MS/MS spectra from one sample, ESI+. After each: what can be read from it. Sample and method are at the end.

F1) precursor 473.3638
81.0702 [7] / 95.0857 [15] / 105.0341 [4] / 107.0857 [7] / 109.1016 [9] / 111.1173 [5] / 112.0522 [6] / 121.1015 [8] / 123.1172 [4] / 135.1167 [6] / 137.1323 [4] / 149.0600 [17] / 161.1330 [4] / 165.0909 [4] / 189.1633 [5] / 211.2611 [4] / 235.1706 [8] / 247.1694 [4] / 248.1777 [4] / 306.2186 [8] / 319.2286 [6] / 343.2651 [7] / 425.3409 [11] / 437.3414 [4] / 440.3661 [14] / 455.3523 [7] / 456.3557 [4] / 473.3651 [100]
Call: Ion C30H49O4+, likely [M+H]+ of C30H48O4; structure open. Class: Prenol lipids. Estimated probability 0.93. Elutes at 6.6 min.
Peak assignments: 473.3651 = C30H49O4+ (precursor) | 455.3523 = C30H47O3+ (H2O lost) | 437.3414 = C30H45O2+ (2 H2O lost) | 248.1777 = C16H24O2+• | 247.1694 = C16H23O2+ | 235.1706 = C15H23O2+ | 189.1633 = C14H21+ | 165.0909 = C10H13O2+ | 161.1330 = C12H17+ | 149.0600 = C9H9O2+ | 137.1323 = C10H17+ | 135.1167 = C10H15+ | 123.1172 = C9H15+ | 121.1015 = C9H13+ | 111.1173 = C8H15+ | 109.1016 = C8H13+ | 107.0857 = C8H11+ | 105.0341 = C7H5O+ | 95.0857 = C7H11+ | 81.0702 = C6H9+

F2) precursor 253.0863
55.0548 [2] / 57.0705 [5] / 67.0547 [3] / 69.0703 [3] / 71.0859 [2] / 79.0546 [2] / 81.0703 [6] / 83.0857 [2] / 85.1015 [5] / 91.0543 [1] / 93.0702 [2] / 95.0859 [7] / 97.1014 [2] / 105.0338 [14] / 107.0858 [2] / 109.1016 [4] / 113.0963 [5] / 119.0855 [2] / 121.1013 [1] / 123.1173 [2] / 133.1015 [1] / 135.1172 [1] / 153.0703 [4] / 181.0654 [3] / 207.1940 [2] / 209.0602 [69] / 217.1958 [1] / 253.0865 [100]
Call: The ion is C16H13O3+. Estimated probability 0.99. Elutes at 5.4 min.
Peak assignments: 253.0865 = C16H13O3+ (precursor) | 209.0602 = C14H9O2+ (C2H4O lost) | 181.0654 = C13H9O+ (C3H4O2 lost) | 153.0703 = C12H9+ | 105.0338 = C7H5O+ | 67.0547 = C5H7+

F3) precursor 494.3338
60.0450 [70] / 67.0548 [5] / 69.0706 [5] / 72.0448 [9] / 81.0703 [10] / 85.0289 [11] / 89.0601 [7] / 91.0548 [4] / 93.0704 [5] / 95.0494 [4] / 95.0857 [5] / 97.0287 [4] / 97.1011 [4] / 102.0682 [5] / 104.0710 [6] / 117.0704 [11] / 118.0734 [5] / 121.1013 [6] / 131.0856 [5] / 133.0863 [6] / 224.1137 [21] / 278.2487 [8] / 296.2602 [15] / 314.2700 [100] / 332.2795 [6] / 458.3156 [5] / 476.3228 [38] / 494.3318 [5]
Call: Ion C24H48NO9+, likely [M+H]+ of C24H47NO9; structure open. Estimated probability 0.72. Elutes at 3.9 min.
Peak assignments: 494.3318 = C24H48NO9+ (precursor) | 476.3228 = C24H46NO8+ (H2O lost) | 332.2795 = C18H38NO4+ | 314.2700 = C18H36NO3+ | 224.1137 = C8H18NO6+ | 133.0863 = C6H13O3+ | 131.0856 = C10H11+ | 121.1013 = C9H13+ | 117.0704 = C9H9+ | 104.0710 = C4H10NO2+ | 97.1011 = C7H13+ | 97.0287 = C5H5O2+ | 95.0857 = C7H11+ | 95.0494 = C6H7O+ | 93.0704 = C7H9+ | 91.0548 = C7H7+ | 89.0601 = C4H9O2+ | 85.0289 = C4H5O2+ | 81.0703 = C6H9+ | 72.0448 = C3H6NO+ | 69.0706 = C5H9+ | 67.0548 = C5H7+ | 60.0450 = C2H6NO+

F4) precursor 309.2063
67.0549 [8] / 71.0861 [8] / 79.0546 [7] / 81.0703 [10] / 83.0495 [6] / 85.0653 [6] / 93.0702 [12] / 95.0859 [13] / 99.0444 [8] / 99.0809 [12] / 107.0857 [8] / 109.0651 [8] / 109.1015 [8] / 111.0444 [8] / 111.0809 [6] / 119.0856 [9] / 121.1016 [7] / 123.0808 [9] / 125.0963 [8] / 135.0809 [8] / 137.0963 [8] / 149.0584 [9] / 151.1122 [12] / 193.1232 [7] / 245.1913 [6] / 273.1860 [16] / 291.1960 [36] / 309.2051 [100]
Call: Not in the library, but it fragments like FA 18:3;O offset by +13.9793 = +O -H2. Formula C18H28O4, [M+H]+. The link is tentative. Elutes at 3.8 min.
Peak assignments: 309.2051 = C18H29O4+ (precursor) | 291.1960 = C18H27O3+ (H2O lost) | 273.1860 = C18H25O2+ (2 H2O lost) | 193.1232 = C12H17O2+ | 151.1122 = C10H15O+ | 137.0963 = C9H13O+ | 135.0809 = C9H11O+ | 125.0963 = C8H13O+ | 123.0808 = C8H11O+ | 121.1016 = C9H13+ | 119.0856 = C9H11+ | 111.0809 = C7H11O+ | 111.0444 = C6H7O2+ | 109.1015 = C8H13+ | 109.0651 = C7H9O+ | 107.0857 = C8H11+ | 99.0809 = C6H11O+ | 95.0859 = C7H11+ | 93.0702 = C7H9+ | 85.0653 = C5H9O+ | 83.0495 = C5H7O+ | 81.0703 = C6H9+ | 79.0546 = C6H7+ | 71.0861 = C5H11+ | 67.0549 = C5H7+

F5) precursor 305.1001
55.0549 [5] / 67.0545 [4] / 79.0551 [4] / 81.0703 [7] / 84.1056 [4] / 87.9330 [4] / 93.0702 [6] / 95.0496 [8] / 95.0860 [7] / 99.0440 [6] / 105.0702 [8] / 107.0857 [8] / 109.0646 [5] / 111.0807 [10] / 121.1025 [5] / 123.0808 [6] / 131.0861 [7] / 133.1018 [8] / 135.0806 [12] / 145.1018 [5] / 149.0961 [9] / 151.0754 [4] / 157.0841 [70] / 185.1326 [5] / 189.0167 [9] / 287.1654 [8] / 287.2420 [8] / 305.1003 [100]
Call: Ion C14H18NaO6+, likely [M+Na]+ of C14H18O6; structure open. Class: Benzene and substituted derivatives. Estimated probability 0.94. Elutes at 3.1 min.
Peak assignments: 305.1003 = C14H18NaO6+ (precursor) | 189.0167 = C8H6NaO4+ | 157.0841 = C6H14NaO3+ | 151.0754 = C9H11O2+ | 149.0961 = C10H13O+ | 145.1018 = C11H13+ | 135.0806 = C9H11O+ | 133.1018 = C10H13+ | 131.0861 = C10H11+ | 123.0808 = C8H11O+ | 111.0807 = C7H11O+ | 109.0646 = C7H9O+ | 107.0857 = C8H11+ | 105.0702 = C8H9+ | 99.0440 = C5H7O2+ | 95.0860 = C7H11+ | 95.0496 = C6H7O+ | 93.0702 = C7H9+ | 81.0703 = C6H9+ | 79.0551 = C6H7+ | 67.0545 = C5H7+ | 55.0549 = C4H7+

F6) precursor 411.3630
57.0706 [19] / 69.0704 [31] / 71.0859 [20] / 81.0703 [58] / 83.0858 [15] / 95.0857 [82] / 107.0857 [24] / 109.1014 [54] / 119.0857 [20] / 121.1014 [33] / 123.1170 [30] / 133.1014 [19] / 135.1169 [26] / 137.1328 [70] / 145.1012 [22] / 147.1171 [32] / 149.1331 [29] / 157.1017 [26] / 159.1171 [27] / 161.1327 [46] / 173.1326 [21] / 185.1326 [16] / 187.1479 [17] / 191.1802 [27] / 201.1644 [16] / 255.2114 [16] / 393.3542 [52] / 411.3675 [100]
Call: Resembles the [M+H-H2O]+ spectrum of 7alpha-Hydroxycholesterol (CC(C)CCCC(C)C1CCC2C3C(O)C=C4CC(O)CCC4(C)C3CCC12C, m/z 385.3465); the precursor differs by +C2H2. Ion formula C29H47O+. Suggests C2H2 more (two carbons and a double bond). The scaffold is a hypothesis. Elutes at 6.8 min.
Peak assignments: 411.3675 = C29H47O+ (precursor) | 255.2114 = C19H27+ | 201.1644 = C15H21+ | 187.1479 = C14H19+ | 185.1326 = C14H17+ | 173.1326 = C13H17+ | 161.1327 = C12H17+ | 159.1171 = C12H15+ | 157.1017 = C12H13+ | 149.1331 = C11H17+ | 147.1171 = C11H15+ | 145.1012 = C11H13+ | 137.1328 = C10H17+ | 135.1169 = C10H15+ | 133.1014 = C10H13+ | 123.1170 = C9H15+ | 121.1014 = C9H13+ | 119.0857 = C9H11+ | 109.1014 = C8H13+ | 107.0857 = C8H11+ | 95.0857 = C7H11+ | 83.0858 = C6H11+ | 81.0703 = C6H9+ | 71.0859 = C5H11+ | 69.0704 = C5H9+ | 57.0706 = C4H9+

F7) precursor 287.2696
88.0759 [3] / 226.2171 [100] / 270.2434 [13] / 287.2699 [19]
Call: Ion C16H35N2O2+, likely [M+H]+ of C16H34N2O2; structure open. Estimated probability 0.99. Elutes at 4.2 min.
Peak assignments: 287.2699 = C16H35N2O2+ (precursor) | 270.2434 = C16H32NO2+ (NH3 lost) | 226.2171 = C14H28NO+ (C2H7NO lost)
Ranked candidates for C16H34N2O2 [M+H]+: N-[2-(2-hydroxyethylamino)ethyl]dodecanamide, CCCCCCCCCCCC(=O)NCCNCCO: 0.23 | other: 0.77

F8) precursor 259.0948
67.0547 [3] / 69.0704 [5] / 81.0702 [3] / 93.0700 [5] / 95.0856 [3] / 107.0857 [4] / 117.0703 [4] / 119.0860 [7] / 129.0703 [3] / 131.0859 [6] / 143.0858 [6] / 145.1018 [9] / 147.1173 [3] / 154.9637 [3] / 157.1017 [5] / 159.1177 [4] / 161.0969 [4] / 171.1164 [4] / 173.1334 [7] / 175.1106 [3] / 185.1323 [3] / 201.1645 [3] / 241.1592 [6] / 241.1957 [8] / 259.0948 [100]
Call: The ion is C13H16NaO4+. This ion alone may not settle the call. Estimated probability 0.92. Elutes at 3.9 min.
Peak assignments: 259.0948 = C13H16NaO4+ (precursor) | 175.1106 = C10H16NaO+ (C3O3 lost) | 161.0969 = C11H13O+ (C2H3NaO3 lost) | 157.1017 = C12H13+ | 147.1173 = C11H15+ | 145.1018 = C11H13+ | 143.0858 = C11H11+ | 131.0859 = C10H11+ | 129.0703 = C10H9+ | 119.0860 = C9H11+ | 117.0703 = C9H9+ | 107.0857 = C8H11+ | 95.0856 = C7H11+ | 93.0700 = C7H9+ | 81.0702 = C6H9+ | 69.0704 = C5H9+ | 67.0547 = C5H7+

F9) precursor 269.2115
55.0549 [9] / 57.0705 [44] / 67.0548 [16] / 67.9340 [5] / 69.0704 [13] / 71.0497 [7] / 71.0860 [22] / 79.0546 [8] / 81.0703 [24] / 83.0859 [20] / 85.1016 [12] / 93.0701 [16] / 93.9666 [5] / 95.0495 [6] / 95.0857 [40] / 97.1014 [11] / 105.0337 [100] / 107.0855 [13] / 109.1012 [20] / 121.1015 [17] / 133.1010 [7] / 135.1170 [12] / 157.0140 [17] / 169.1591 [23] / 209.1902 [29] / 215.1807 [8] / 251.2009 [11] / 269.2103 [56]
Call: The ion is C16H29O3+. Estimated probability 0.99. Elutes at 5.1 min.
Peak assignments: 269.2103 = C16H29O3+ (precursor) | 251.2009 = C16H27O2+ (H2O lost) | 215.1807 = C16H23+ (3 H2O lost) | 209.1902 = C14H25O+ (C2H4O2 lost) | 169.1591 = C11H21O+ | 135.1170 = C10H15+ | 133.1010 = C10H13+ | 121.1015 = C9H13+ | 109.1012 = C8H13+ | 107.0855 = C8H11+ | 105.0337 = C7H5O+ | 97.1014 = C7H13+ | 95.0857 = C7H11+ | 95.0495 = C6H7O+ | 93.0701 = C7H9+ | 85.1016 = C6H13+ | 83.0859 = C6H11+ | 81.0703 = C6H9+ | 79.0546 = C6H7+ | 71.0860 = C5H11+ | 71.0497 = C4H7O+ | 69.0704 = C5H9+ | 67.0548 = C5H7+ | 57.0705 = C4H9+ | 55.0549 = C4H7+

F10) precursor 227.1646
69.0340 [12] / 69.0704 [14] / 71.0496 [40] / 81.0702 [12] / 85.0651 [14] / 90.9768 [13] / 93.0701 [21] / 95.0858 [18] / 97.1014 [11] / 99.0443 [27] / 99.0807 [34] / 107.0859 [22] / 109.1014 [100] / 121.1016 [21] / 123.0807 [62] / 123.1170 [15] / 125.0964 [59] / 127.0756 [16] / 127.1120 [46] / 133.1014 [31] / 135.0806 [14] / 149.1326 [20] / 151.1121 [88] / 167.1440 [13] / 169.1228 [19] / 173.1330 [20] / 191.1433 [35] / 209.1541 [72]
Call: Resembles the [M+H]+ spectrum of 7-methylidene-10-oxo-4-propan-2-ylundec-5-enoic acid (C=C(C=CC(CCC(=O)O)C(C)C)CCC(C)=O, m/z 253.1798); the precursor differs by -C2H2. Ion C13H23O3+, neutral C13H22O3. Treat the relationship as a lead only. Elutes at 6.8 min.
Peak assignments: 209.1541 = C13H21O2+ (H2O lost) | 191.1433 = C13H19O+ (2 H2O lost) | 173.1330 = C13H17+ (3 H2O lost) | 169.1228 = C10H17O2+ (C3H6O lost) | 167.1440 = C11H19O+ (C2H4O2 lost) | 151.1121 = C10H15O+ (C3H8O2 lost) | 149.1326 = C11H17+ (C2H6O3 lost) | 133.1014 = C10H13+ (C3H10O3 lost) | 127.1120 = C8H15O+ | 127.0756 = C7H11O2+ | 123.1170 = C9H15+ | 123.0807 = C8H11O+ | 121.1016 = C9H13+ | 109.1014 = C8H13+ | 107.0859 = C8H11+ | 99.0443 = C5H7O2+ | 95.0858 = C7H11+ | 93.0701 = C7H9+ | 85.0651 = C5H9O+ | 81.0702 = C6H9+ | 71.0496 = C4H7O+ | 69.0704 = C5H9+

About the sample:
Organism or sample type: Homo sapiens
Acquired on: Q Exactive
Time: day 10
Method: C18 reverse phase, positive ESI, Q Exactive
Treatment: bacteriophage therapy with antibiotics
Material: skin swab
Extract: ethanol-water (1:1)
Clinical group: Staphylococcus aureus device infection
Study: Bacteriophage
Accession: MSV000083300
